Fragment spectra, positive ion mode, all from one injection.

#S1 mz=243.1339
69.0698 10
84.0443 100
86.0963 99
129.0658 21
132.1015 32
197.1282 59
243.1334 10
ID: Composition C11H19N2O4+; not identified further. May be an in-source fragment. Confidence 1.00. tR 3.8 min.
Annotated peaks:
- m/z 243.1334 precursor
- m/z 197.1282 C10H17N2O2+ loss of CH2O2
- m/z 132.1015 C6H14NO2+
- m/z 129.0658 C5H9N2O2+
- m/z 86.0963 C5H12N+
- m/z 84.0443 C4H6NO+
- m/z 69.0698 C5H9+

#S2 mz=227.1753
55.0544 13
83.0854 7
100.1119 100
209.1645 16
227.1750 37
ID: Composition C12H23N2O2+; not identified further. Confidence 1.00. tR 3.5 min.
Annotated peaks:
- m/z 227.1750 precursor
- m/z 209.1645 C12H21N2O+ loss of H2O
- m/z 100.1119 C6H14N+
- m/z 83.0854 C6H11+
- m/z 55.0544 C4H7+

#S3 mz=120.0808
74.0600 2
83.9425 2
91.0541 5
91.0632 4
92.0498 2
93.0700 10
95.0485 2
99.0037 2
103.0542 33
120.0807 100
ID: Composition C8H10N+; not identified further. Confidence 1.00. tR 4.0 min.
Annotated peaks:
- m/z 120.0807 precursor
- m/z 103.0542 C8H7+ loss of NH3
- m/z 93.0700 C7H9+ loss of HCN
- m/z 92.0498 C6H6N+ loss of C2H4
- m/z 91.0541 C7H7+ loss of CH3N

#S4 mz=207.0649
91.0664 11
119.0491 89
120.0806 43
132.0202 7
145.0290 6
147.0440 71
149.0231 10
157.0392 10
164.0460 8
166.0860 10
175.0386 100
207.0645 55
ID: The ion is best explained as C11H11O4+. tR 4.0 min.
Annotated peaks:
- m/z 207.0645 precursor
- m/z 175.0386 C10H7O3+ loss of CH4O
- m/z 149.0231 C8H5O3+ loss of C3H6O
- m/z 147.0440 C9H7O2+ loss of C2H4O2
- m/z 145.0290 C9H5O2+ loss of C2H6O2
- m/z 119.0491 C8H7O+ loss of C3H4O3

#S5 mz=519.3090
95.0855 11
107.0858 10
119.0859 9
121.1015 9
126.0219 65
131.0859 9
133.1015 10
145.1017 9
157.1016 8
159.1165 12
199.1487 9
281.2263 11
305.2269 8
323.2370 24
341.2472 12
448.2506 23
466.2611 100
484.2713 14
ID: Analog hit: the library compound | CC(CCC(=O)O)C1CCC2C3C(O)CC4CC(NCCS(=O)(=O)O)CCC4(C)C3CCC12C | [M+NH4]+ | delta +1.9793 | +O -CH2. (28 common, 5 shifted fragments) Formula C25H43NO7S, [M+NH4]+. The formula is firmer than the structure. tR 4.8 min.
Annotated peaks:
- m/z 484.2713 C25H42NO6S+ loss of H2O + NH3
- m/z 466.2611 C25H40NO5S+ loss of 2 H2O + NH3
- m/z 448.2506 C25H38NO4S+ loss of H9NO3
- m/z 341.2472 C23H33O2+
- m/z 199.1487 C15H19+
- m/z 159.1165 C12H15+
- m/z 145.1017 C11H13+
- m/z 133.1015 C10H13+
- m/z 131.0859 C10H11+
- m/z 126.0219 C2H8NO3S+
- m/z 121.1015 C9H13+
- m/z 119.0859 C9H11+
- m/z 107.0858 C8H11+
- m/z 95.0855 C7H11+

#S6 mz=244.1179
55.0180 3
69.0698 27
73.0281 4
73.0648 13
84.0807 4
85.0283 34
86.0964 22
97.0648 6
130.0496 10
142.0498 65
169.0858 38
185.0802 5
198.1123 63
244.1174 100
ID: C11H18NO5+; most likely C11H17NO5 as [M+H]+. No structure assigned. Confidence 0.84. tR 3.2 min.
Chance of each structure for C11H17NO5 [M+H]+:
- 0.37 CC(C)CC(C(=O)O)N1CC(C(=O)O)CC1=O
- 0.05 CCC(C)C(C(=O)O)N1CC(C(=O)O)CC1=O
- 0.58 something else
Annotated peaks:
- m/z 244.1174 precursor
- m/z 198.1123 C10H16NO3+ loss of CH2O2
- m/z 185.0802 C9H13O4+ loss of C2H5NO
- m/z 169.0858 C9H13O3+ loss of C2H5NO2
- m/z 142.0498 C6H8NO3+
- m/z 130.0496 C5H8NO3+
- m/z 97.0648 C6H9O+
- m/z 86.0964 C5H12N+
- m/z 85.0283 C4H5O2+
- m/z 84.0807 C5H10N+
- m/z 73.0648 C4H9O+
- m/z 73.0281 C3H5O2+
- m/z 69.0698 C5H9+
- m/z 55.0180 C3H3O+

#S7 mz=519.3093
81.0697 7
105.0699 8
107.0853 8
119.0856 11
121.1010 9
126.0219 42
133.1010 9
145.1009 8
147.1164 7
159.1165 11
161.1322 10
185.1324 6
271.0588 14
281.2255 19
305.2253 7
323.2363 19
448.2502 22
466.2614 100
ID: C25H47N2O7S+; most likely C25H43NO7S as [M+NH4]+. No structure assigned. Confidence 0.97. tR 4.7 min.
Chance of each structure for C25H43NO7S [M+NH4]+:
- 0.16 CC(CC(=O)NCCS(=O)(=O)O)C1CCC2C3C(O)CC4CC(O)CCC4(C)C3CC(O)C12C
- 0.12 CC(CC(=O)NCCS(=O)(=O)O)C1CCC2C3C(O)C(O)C4CC(O)CCC4(C)C3CCC12C (in silico)
- 0.04 CC12CCC(O)CC1CC(O)C1C2CC(O)C2(C)C(CCCC(=O)NCCS(=O)(=O)O)CCC12
- 0.68 something else
Annotated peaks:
- m/z 466.2614 C25H40NO5S+ loss of 2 H2O + NH3
- m/z 448.2502 C25H38NO4S+ loss of H9NO3
- m/z 281.2255 C21H29+
- m/z 271.0588 C7H15N2O7S+
- m/z 185.1324 C14H17+
- m/z 161.1322 C12H17+
- m/z 159.1165 C12H15+
- m/z 147.1164 C11H15+
- m/z 145.1009 C11H13+
- m/z 133.1010 C10H13+
- m/z 126.0219 C2H8NO3S+
- m/z 121.1010 C9H13+
- m/z 119.0856 C9H11+
- m/z 107.0853 C8H11+
- m/z 105.0699 C8H9+
- m/z 81.0697 C6H9+

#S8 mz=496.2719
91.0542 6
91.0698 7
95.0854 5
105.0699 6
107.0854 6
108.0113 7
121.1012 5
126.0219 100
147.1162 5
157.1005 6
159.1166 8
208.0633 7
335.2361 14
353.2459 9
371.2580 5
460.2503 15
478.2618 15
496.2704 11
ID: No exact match. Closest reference: taurohyocholic acid, CC(CCC(=O)NCCS(=O)(=O)O)C1CCC2C3C(O)C(O)C4CC(O)CCC4(C)C3CCC12C ([M+H-H2O]+ 498.2884), shifted by -2.0157 (-H2). (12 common, 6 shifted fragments) That gives C26H42NO6S+. The formula is firmer than the structure. tR 4.5 min.
Annotated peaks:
- m/z 496.2704 precursor
- m/z 478.2618 C26H40NO5S+ loss of H2O
- m/z 460.2503 C26H38NO4S+ loss of 2 H2O
- m/z 353.2459 C24H33O2+
- m/z 335.2361 C24H31O+
- m/z 208.0633 C7H14NO4S+
- m/z 159.1166 C12H15+
- m/z 157.1005 C12H13+
- m/z 147.1162 C11H15+
- m/z 126.0219 C2H8NO3S+
- m/z 121.1012 C9H13+
- m/z 108.0113 C2H6NO2S+
- m/z 107.0854 C8H11+
- m/z 105.0699 C8H9+
- m/z 95.0854 C7H11+

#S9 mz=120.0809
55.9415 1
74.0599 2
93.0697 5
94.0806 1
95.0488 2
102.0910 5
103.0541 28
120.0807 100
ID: Composition C8H10N+; not identified further. May be an in-source fragment. Confidence 0.99. tR 3.7 min.
Annotated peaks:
- m/z 120.0807 precursor
- m/z 103.0541 C8H7+ loss of NH3
- m/z 93.0697 C7H9+ loss of HCN

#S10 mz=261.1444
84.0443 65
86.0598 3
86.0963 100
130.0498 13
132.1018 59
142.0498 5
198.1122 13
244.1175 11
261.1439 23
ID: [M+H]+ of gamma-Glutamylleucine (C11H20N2O5); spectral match. CC(C)CC(NC(=O)CCC(N)C(=O)O)C(=O)O Stereochemistry is not determined. tR 3.3 min.
Annotated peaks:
- m/z 261.1439 precursor
- m/z 244.1175 C11H18NO5+ loss of NH3
- m/z 198.1122 C10H16NO3+ loss of CH5NO2
- m/z 142.0498 C6H8NO3+
- m/z 132.1018 C6H14NO2+
- m/z 130.0498 C5H8NO3+
- m/z 86.0963 C5H12N+
- m/z 86.0598 C4H8NO+
- m/z 84.0443 C4H6NO+

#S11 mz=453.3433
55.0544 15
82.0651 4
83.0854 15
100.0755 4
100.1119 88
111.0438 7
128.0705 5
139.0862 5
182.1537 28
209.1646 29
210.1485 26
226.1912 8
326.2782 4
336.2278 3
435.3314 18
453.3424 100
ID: Composition C24H45N4O4+; not identified further. Likely class: Lactams. Confidence 0.99. tR 4.3 min.
Annotated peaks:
- m/z 453.3424 precursor
- m/z 435.3314 C24H43N4O3+ loss of H2O
- m/z 226.1912 C12H24N3O+
- m/z 210.1485 C12H20NO2+
- m/z 209.1646 C12H21N2O+
- m/z 182.1537 C11H20NO+
- m/z 139.0862 C7H11N2O+
- m/z 128.0705 C6H10NO2+
- m/z 111.0438 C6H7O2+
- m/z 100.1119 C6H14N+
- m/z 100.0755 C5H10NO+
- m/z 83.0854 C6H11+
- m/z 82.0651 C5H8N+
- m/z 55.0544 C4H7+

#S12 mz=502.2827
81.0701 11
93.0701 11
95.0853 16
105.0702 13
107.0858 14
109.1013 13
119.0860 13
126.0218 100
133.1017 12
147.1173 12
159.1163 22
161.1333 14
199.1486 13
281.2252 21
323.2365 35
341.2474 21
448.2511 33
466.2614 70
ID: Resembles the [M+H]+ spectrum of Taurodeoxycholic acid (CC(CCC(=O)NCCS(=O)(=O)O)C1CCC2C3CCC4CC(O)CCC4(C)C3CC(O)C12C, m/z 500.3040); the precursor differs by +O -CH2. 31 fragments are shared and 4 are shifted. Ion C25H44NO7S+, neutral C25H43NO7S. Treat the relationship as a lead only. tR 4.8 min.
Annotated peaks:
- m/z 466.2614 C25H40NO5S+ loss of 2 H2O
- m/z 341.2474 C23H33O2+
- m/z 323.2365 C23H31O+
- m/z 199.1486 C15H19+
- m/z 161.1333 C12H17+
- m/z 159.1163 C12H15+
- m/z 147.1173 C11H15+
- m/z 133.1017 C10H13+
- m/z 126.0218 C2H8NO3S+
- m/z 119.0860 C9H11+
- m/z 109.1013 C8H13+
- m/z 107.0858 C8H11+
- m/z 105.0702 C8H9+
- m/z 95.0853 C7H11+
- m/z 93.0701 C7H9+
- m/z 81.0701 C6H9+

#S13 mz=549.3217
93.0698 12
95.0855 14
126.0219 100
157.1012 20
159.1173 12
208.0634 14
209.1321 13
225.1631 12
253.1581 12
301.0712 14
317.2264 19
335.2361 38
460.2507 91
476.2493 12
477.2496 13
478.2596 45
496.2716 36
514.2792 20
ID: C26H49N2O8S+ fits the precursor and fragments; [M+NH4]+ of C26H45NO8S. Structure not assigned. tR 4.5 min.
Annotated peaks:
- m/z 496.2716 C26H42NO6S+ loss of 2 H2O + NH3
- m/z 477.2496 C23H41O8S+ loss of C3H8N2
- m/z 460.2507 C26H38NO4S+ loss of H11NO4
- m/z 317.2264 C16H33N2O2S+
- m/z 225.1631 C17H21+
- m/z 208.0634 C7H14NO4S+
- m/z 159.1173 C12H15+
- m/z 157.1012 C12H13+
- m/z 126.0219 C2H8NO3S+
- m/z 95.0855 C7H11+
- m/z 93.0698 C7H9+

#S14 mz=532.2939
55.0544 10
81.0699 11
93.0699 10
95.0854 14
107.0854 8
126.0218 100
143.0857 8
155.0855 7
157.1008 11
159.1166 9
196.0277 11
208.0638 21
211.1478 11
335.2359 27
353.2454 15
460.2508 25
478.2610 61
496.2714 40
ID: C26H46NO8S+; most likely C26H45NO8S as [M+H]+. No structure assigned. Likely class: Steroids and steroid derivatives. Confidence 0.98. tR 4.7 min.
Chance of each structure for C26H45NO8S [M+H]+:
- 0.09 CC(CCC(=O)NCCS(=O)(=O)O)C1CCC2C3C(O)CC4C(O)C(O)CCC4(C)C3CC(O)C12C
- 0.05 CC(CCC(=O)NCCS(=O)(=O)O)C1CCC2(O)C3C(O)CC4CC(O)CC(O)C4(C)C3CCC12C
- 0.05 CC(CC(O)C(=O)NCCS(=O)(=O)O)C1CC(O)C2C3C(O)CC4CC(O)CCC4(C)C3CCC12C
- 0.03 CC(CCC(=O)NCCS(=O)(=O)O)C1CCC2C3C(O)C(O)C4CC(O)CCC4(C)C3CC(O)C12C (in silico)
- 0.78 something else
Annotated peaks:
- m/z 496.2714 C26H42NO6S+ loss of 2 H2O
- m/z 478.2610 C26H40NO5S+ loss of 3 H2O
- m/z 460.2508 C26H38NO4S+ loss of H8O4
- m/z 335.2359 C24H31O+
- m/z 211.1478 C16H19+
- m/z 208.0638 C7H14NO4S+
- m/z 196.0277 C5H10NO5S+
- m/z 159.1166 C12H15+
- m/z 157.1008 C12H13+
- m/z 155.0855 C12H11+
- m/z 143.0857 C11H11+
- m/z 126.0218 C2H8NO3S+
- m/z 107.0854 C8H11+
- m/z 95.0854 C7H11+
- m/z 93.0699 C7H9+
- m/z 81.0699 C6H9+
- m/z 55.0544 C4H7+

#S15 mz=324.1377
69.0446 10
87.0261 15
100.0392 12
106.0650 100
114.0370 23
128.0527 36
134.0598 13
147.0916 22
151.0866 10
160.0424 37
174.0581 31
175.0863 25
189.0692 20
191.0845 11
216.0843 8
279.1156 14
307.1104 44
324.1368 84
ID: Composition C15H22N3O3S+; not identified further. Confidence 1.00. tR 3.4 min.
Annotated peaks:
- m/z 324.1368 precursor
- m/z 307.1104 C15H19N2O3S+ loss of NH3
- m/z 279.1156 C14H19N2O2S+ loss of CH3NO
- m/z 216.0843 C13H14NS+
- m/z 191.0845 C7H15N2O2S+
- m/z 189.0692 C7H13N2O2S+
- m/z 175.0863 C10H11N2O+
- m/z 174.0581 C7H12NO2S+
- m/z 160.0424 C6H10NO2S+
- m/z 151.0866 C8H11N2O+
- m/z 147.0916 C9H11N2+
- m/z 134.0598 C8H8NO+
- m/z 128.0527 C6H10NS+
- m/z 114.0370 C5H8NS+
- m/z 106.0650 C7H8N+
- m/z 100.0392 C4H6NO2+
- m/z 87.0261 C4H7S+
- m/z 69.0446 C3H5N2+

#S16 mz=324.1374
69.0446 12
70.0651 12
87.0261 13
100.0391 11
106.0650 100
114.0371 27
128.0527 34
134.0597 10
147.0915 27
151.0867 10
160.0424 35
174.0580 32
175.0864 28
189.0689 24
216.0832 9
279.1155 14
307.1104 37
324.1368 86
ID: Composition C15H22N3O3S+; not identified further. Likely class: Carboxylic acids and derivatives. Confidence 1.00. tR 3.3 min.
Annotated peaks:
- m/z 324.1368 precursor
- m/z 307.1104 C15H19N2O3S+ loss of NH3
- m/z 279.1155 C14H19N2O2S+ loss of CH3NO
- m/z 216.0832 C13H14NS+
- m/z 189.0689 C7H13N2O2S+
- m/z 175.0864 C10H11N2O+
- m/z 174.0580 C7H12NO2S+
- m/z 160.0424 C6H10NO2S+
- m/z 151.0867 C8H11N2O+
- m/z 147.0915 C9H11N2+
- m/z 134.0597 C8H8NO+
- m/z 128.0527 C6H10NS+
- m/z 114.0371 C5H8NS+
- m/z 106.0650 C7H8N+
- m/z 100.0391 C4H6NO2+
- m/z 87.0261 C4H7S+
- m/z 70.0651 C4H8N+
- m/z 69.0446 C3H5N2+

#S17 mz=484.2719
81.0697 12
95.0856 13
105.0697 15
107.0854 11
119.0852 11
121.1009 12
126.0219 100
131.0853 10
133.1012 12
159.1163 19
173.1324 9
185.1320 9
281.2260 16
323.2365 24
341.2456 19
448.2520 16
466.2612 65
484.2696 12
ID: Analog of Taurodeoxycholic acid (CC(CCC(=O)NCCS(=O)(=O)O)C1CCC2C3CCC4CC(O)CCC4(C)C3CC(O)C12C); mass difference -16.0313, -CH4. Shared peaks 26, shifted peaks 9. Ion C25H42NO6S+, neutral C25H41NO6S. The formula is firmer than the structure. tR 4.8 min.
Annotated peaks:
- m/z 484.2696 precursor
- m/z 466.2612 C25H40NO5S+ loss of H2O
- m/z 448.2520 C25H38NO4S+ loss of 2 H2O
- m/z 323.2365 C23H31O+
- m/z 185.1320 C14H17+
- m/z 173.1324 C13H17+
- m/z 159.1163 C12H15+
- m/z 133.1012 C10H13+
- m/z 131.0853 C10H11+
- m/z 126.0219 C2H8NO3S+
- m/z 121.1009 C9H13+
- m/z 119.0852 C9H11+
- m/z 107.0854 C8H11+
- m/z 105.0697 C8H9+
- m/z 95.0856 C7H11+
- m/z 81.0697 C6H9+

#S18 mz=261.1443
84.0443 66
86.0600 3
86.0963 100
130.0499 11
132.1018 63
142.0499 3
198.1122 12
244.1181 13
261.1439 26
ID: [M+H]+, C11H20N2O5, CC(C)CC(NC(=O)CCC(N)C(=O)O)C(=O)O, gamma-Glutamylleucine [level 2] A positional isomer or stereoisomer could give the same spectrum. tR 3.3 min.
Annotated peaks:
- m/z 261.1439 precursor
- m/z 244.1181 C11H18NO5+ loss of NH3
- m/z 198.1122 C10H16NO3+ loss of CH5NO2
- m/z 142.0499 C6H8NO3+
- m/z 132.1018 C6H14NO2+
- m/z 130.0499 C5H8NO3+
- m/z 86.0963 C5H12N+
- m/z 86.0600 C4H8NO+
- m/z 84.0443 C4H6NO+

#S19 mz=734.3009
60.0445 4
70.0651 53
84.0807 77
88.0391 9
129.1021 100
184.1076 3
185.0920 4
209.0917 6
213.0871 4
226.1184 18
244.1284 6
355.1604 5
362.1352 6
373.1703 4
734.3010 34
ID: Composition C29H48N7O13S+; not identified further. Confidence 0.95. tR 3.3 min.
Annotated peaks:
- m/z 734.3010 precursor
- m/z 244.1284 C10H18N3O4+
- m/z 226.1184 C10H16N3O3+
- m/z 213.0871 C9H13N2O4+
- m/z 209.0917 C10H13N2O3+
- m/z 129.1021 C6H13N2O+
- m/z 88.0391 C3H6NO2+
- m/z 84.0807 C5H10N+
- m/z 70.0651 C4H8N+

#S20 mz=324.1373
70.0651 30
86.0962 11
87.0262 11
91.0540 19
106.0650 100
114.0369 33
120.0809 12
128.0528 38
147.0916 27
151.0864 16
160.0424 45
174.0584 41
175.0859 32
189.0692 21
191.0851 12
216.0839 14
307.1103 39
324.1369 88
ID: Composition C15H22N3O3S+; not identified further. Likely class: Carboxylic acids and derivatives. Confidence 1.00. tR 3.3 min.
Annotated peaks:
- m/z 324.1369 precursor
- m/z 307.1103 C15H19N2O3S+ loss of NH3
- m/z 216.0839 C13H14NS+
- m/z 191.0851 C7H15N2O2S+
- m/z 189.0692 C7H13N2O2S+
- m/z 175.0859 C10H11N2O+
- m/z 174.0584 C7H12NO2S+
- m/z 160.0424 C6H10NO2S+
- m/z 151.0864 C8H11N2O+
- m/z 147.0916 C9H11N2+
- m/z 128.0528 C6H10NS+
- m/z 120.0809 C8H10N+
- m/z 114.0369 C5H8NS+
- m/z 106.0650 C7H8N+
- m/z 91.0540 C7H7+
- m/z 87.0262 C4H7S+
- m/z 86.0962 C5H12N+
- m/z 70.0651 C4H8N+

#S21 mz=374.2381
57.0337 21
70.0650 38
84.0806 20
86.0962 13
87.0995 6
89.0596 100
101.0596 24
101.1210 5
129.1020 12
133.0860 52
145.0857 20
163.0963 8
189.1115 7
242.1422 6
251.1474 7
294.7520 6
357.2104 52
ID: Composition C15H36NO9+; not identified further. Confidence 0.99. tR 3.6 min.
Annotated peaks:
- m/z 357.2104 C15H33O9+ loss of NH3
- m/z 189.1115 C9H17O4+
- m/z 163.0963 C7H15O4+
- m/z 145.0857 C7H13O3+
- m/z 133.0860 C6H13O3+
- m/z 101.0596 C5H9O2+
- m/z 89.0596 C4H9O2+
- m/z 57.0337 C3H5O+

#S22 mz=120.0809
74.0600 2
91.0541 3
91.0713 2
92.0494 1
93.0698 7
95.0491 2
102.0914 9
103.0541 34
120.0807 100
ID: Composition C8H10N+; not identified further. Confidence 1.00. tR 3.2 min.
Annotated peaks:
- m/z 120.0807 precursor
- m/z 103.0541 C8H7+ loss of NH3
- m/z 93.0698 C7H9+ loss of HCN
- m/z 92.0494 C6H6N+ loss of C2H4
- m/z 91.0541 C7H7+ loss of CH3N

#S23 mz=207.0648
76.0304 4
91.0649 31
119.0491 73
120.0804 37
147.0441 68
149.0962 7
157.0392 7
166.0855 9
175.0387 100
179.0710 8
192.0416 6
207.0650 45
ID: Precursor ion composition C11H11O4+; no structure assigned. tR 4.3 min.
Annotated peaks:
- m/z 207.0650 precursor
- m/z 179.0710 C10H11O3+ loss of CO
- m/z 175.0387 C10H7O3+ loss of CH4O
- m/z 147.0441 C9H7O2+ loss of C2H4O2
- m/z 119.0491 C8H7O+ loss of C3H4O3

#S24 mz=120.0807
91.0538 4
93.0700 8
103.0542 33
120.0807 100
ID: Composition C8H10N+; not identified further. May be an in-source fragment. Confidence 1.00. tR 4.7 min.
Annotated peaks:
- m/z 120.0807 precursor
- m/z 103.0542 C8H7+ loss of NH3
- m/z 93.0700 C7H9+ loss of HCN
- m/z 91.0538 C7H7+ loss of CH3N

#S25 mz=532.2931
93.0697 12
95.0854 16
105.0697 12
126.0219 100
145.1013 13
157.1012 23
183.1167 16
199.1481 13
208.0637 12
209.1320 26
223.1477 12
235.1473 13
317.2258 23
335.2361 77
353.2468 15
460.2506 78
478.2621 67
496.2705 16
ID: C26H46NO8S+; most likely C26H45NO8S as [M+H]+. No structure assigned. Confidence 0.96. tR 4.6 min.
Chance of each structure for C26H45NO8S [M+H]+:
- 0.09 CC(CCC(=O)NCCS(=O)(=O)O)C1CCC2C3C(O)CC4C(O)C(O)CCC4(C)C3CC(O)C12C
- 0.05 CC(CCC(=O)NCCS(=O)(=O)O)C1CCC2(O)C3C(O)CC4CC(O)CC(O)C4(C)C3CCC12C
- 0.05 CC(CC(O)C(=O)NCCS(=O)(=O)O)C1CC(O)C2C3C(O)CC4CC(O)CCC4(C)C3CCC12C
- 0.03 CC(CCC(=O)NCCS(=O)(=O)O)C1CCC2C3C(O)C(O)C4CC(O)CCC4(C)C3CC(O)C12C (in silico)
- 0.78 something else
Annotated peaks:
- m/z 496.2705 C26H42NO6S+ loss of 2 H2O
- m/z 478.2621 C26H40NO5S+ loss of 3 H2O
- m/z 460.2506 C26H38NO4S+ loss of H8O4
- m/z 353.2468 C24H33O2+
- m/z 335.2361 C24H31O+
- m/z 317.2258 C24H29+
- m/z 235.1473 C18H19+
- m/z 223.1477 C17H19+
- m/z 209.1320 C16H17+
- m/z 208.0637 C7H14NO4S+
- m/z 199.1481 C15H19+
- m/z 183.1167 C14H15+
- m/z 157.1012 C12H13+
- m/z 145.1013 C11H13+
- m/z 126.0219 C2H8NO3S+
- m/z 105.0697 C8H9+
- m/z 95.0854 C7H11+
- m/z 93.0697 C7H9+

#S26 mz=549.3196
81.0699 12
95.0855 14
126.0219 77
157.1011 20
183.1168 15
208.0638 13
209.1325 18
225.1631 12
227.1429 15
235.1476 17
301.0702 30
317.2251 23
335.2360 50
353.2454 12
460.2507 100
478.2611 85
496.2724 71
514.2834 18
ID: Level 3: related to the [M+NH4]+ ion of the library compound, CC(CCC(=O)O)C1CCC2C3C(O)CC4CC(NCCS(=O)(=O)O)CCC4(C)C3CC(O)C12C, with +O (+15.9949 Da). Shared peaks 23, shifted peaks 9. Ion C26H49N2O8S+, neutral C26H45NO8S. The formula is firmer than the structure. tR 4.7 min.
Annotated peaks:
- m/z 514.2834 C26H44NO7S+ loss of H2O + NH3
- m/z 496.2724 C26H42NO6S+ loss of 2 H2O + NH3
- m/z 478.2611 C26H40NO5S+ loss of H9NO3
- m/z 460.2507 C26H38NO4S+ loss of H11NO4
- m/z 353.2454 C16H37N2O4S+
- m/z 227.1429 C16H19O+
- m/z 225.1631 C17H21+
- m/z 183.1168 C14H15+
- m/z 157.1011 C12H13+
- m/z 126.0219 C2H8NO3S+
- m/z 95.0855 C7H11+
- m/z 81.0699 C6H9+

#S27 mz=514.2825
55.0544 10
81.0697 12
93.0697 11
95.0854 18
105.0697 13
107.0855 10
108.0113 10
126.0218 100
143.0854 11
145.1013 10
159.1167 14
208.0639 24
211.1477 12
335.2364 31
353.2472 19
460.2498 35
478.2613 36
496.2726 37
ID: Composition C26H44NO7S+; not identified further. Confidence 1.00. tR 4.8 min.
Annotated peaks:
- m/z 496.2726 C26H42NO6S+ loss of H2O
- m/z 478.2613 C26H40NO5S+ loss of 2 H2O
- m/z 460.2498 C26H38NO4S+ loss of 3 H2O
- m/z 353.2472 C24H33O2+
- m/z 335.2364 C24H31O+
- m/z 211.1477 C16H19+
- m/z 208.0639 C7H14NO4S+
- m/z 159.1167 C12H15+
- m/z 145.1013 C11H13+
- m/z 143.0854 C11H11+
- m/z 126.0218 C2H8NO3S+
- m/z 108.0113 C2H6NO2S+
- m/z 107.0855 C8H11+
- m/z 105.0697 C8H9+
- m/z 95.0854 C7H11+
- m/z 93.0697 C7H9+
- m/z 81.0697 C6H9+
- m/z 55.0544 C4H7+

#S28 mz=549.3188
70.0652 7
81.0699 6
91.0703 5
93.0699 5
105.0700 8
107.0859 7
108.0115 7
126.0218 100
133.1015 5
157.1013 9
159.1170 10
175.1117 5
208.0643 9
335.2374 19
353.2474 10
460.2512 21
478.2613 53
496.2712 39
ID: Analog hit: Taurocholic acid | CC(CCC(=O)NCCS(=O)(=O)O)C1CCC2C3C(O)CC4CC(O)CCC4(C)C3CC(O)C12C | [M+NH4]+ | delta +15.9949 | +O. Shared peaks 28, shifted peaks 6. So [M+NH4]+ of C26H45NO8S. The formula is firmer than the structure. tR 4.4 min.
Annotated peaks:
- m/z 496.2712 C26H42NO6S+ loss of 2 H2O + NH3
- m/z 478.2613 C26H40NO5S+ loss of H9NO3
- m/z 335.2374 C24H31O+
- m/z 208.0643 C7H14NO4S+
- m/z 175.1117 C12H15O+
- m/z 159.1170 C12H15+
- m/z 157.1013 C12H13+
- m/z 133.1015 C10H13+
- m/z 126.0218 C2H8NO3S+
- m/z 107.0859 C8H11+
- m/z 105.0700 C8H9+
- m/z 93.0699 C7H9+
- m/z 81.0699 C6H9+

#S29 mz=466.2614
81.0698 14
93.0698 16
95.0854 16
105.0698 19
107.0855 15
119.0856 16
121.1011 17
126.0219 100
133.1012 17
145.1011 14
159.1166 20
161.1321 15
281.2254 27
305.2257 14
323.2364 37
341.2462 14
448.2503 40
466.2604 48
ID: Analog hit: (((7a,12b)-7,12-dihydroxy-24-oxocholan-24-yl)amino)ethanesulfonic acid | CC(CCC(=O)NCCS(=O)(=O)O)C1CCC2C3C(O)CC4CCCCC4(C)C3CC(O)C12C | [M+H-2H2O]+ | delta +1.9793 | +O -CH2. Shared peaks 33, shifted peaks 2. Ion formula C25H40NO5S+. The link is tentative. tR 4.7 min.
Annotated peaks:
- m/z 466.2604 precursor
- m/z 341.2462 C23H33O2+
- m/z 323.2364 C23H31O+
- m/z 161.1321 C12H17+
- m/z 159.1166 C12H15+
- m/z 145.1011 C11H13+
- m/z 133.1012 C10H13+
- m/z 126.0219 C2H8NO3S+
- m/z 121.1011 C9H13+
- m/z 119.0856 C9H11+
- m/z 107.0855 C8H11+
- m/z 105.0698 C8H9+
- m/z 95.0854 C7H11+
- m/z 93.0698 C7H9+
- m/z 81.0698 C6H9+

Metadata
Sample origin: Mus musculus
MS platform: Q Exactive
Extract: 70% methanol
Material: ileum
Project: BAAT knockout mouse metabolome
Tags: Mouse, bile acid, BAAT
